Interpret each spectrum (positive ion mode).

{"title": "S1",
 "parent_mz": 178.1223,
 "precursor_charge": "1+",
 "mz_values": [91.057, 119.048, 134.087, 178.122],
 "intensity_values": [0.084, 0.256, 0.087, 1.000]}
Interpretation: Composition C11H16NO+; not identified further. Confidence 0.98. It comes off at 698 s.
Peak assignments: 119.048 = C8H7O+; 178.122 = C11H16NO+ (precursor)

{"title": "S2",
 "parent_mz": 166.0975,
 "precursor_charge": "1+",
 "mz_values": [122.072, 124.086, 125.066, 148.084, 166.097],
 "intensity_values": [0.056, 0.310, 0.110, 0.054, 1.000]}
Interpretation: Ion C8H12N3O+, likely [M+H]+ of C8H11N3O; structure open. Confidence 0.93. It comes off at 797 s.
Ranked candidates for C8H11N3O [M+H]+: CC(=O)Nc1cc(C)cc(N)n1 (in silico): 10%; CC(=O)Nc1nc(N)ccc1C (in silico): 4%; CC(=O)Nc1ccc(C)c(N)n1 (in silico): 3%; other: 83%
Peak assignments: 122.072 = C6H8N3+; 124.086 = C6H10N3+; 166.097 = C8H12N3O+ (precursor)

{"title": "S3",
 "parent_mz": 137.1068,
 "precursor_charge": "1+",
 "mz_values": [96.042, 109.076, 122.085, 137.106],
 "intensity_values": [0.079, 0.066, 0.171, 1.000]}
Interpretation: Ion C8H13N2+, likely [M+H]+ of C8H12N2; structure open. Confidence 0.98. It comes off at 852 s.
Ranked candidates for C8H12N2 [M+H]+: 2-ethyl-3,5-dimethylpyrazine, CCc1ncc(C)nc1C: 35%; 2-methyl-4,6,7,8-tetrahydropyrrolo[1,2-a]pyrimidine, CC1=CCN2CCCC2=N1: 10%; 2,5-diethylpyrazine, CCc1cnc(CC)cn1: 10%; N,n-dimethyl-1,4-phenylenediamine, CN(C)c1ccc(N)cc1: 8%; other: 37%
Peak assignments: 109.076 = C6H9N2+; 137.106 = C8H13N2+ (precursor)

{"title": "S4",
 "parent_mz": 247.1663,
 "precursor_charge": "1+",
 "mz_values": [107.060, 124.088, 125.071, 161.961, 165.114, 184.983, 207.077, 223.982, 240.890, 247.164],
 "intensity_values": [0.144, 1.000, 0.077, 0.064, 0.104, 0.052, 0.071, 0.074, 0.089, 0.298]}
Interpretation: Composition C12H19N6+; not identified further. Confidence 0.98. It comes off at 865 s.
Peak assignments: 107.060 = C6H7N2+; 124.088 = C6H10N3+; 165.114 = C8H13N4+; 247.164 = C12H19N6+ (precursor)

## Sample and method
Species: Mus musculus
Mass spectrometer: maXis
Dataset: CalTech murine model autism study
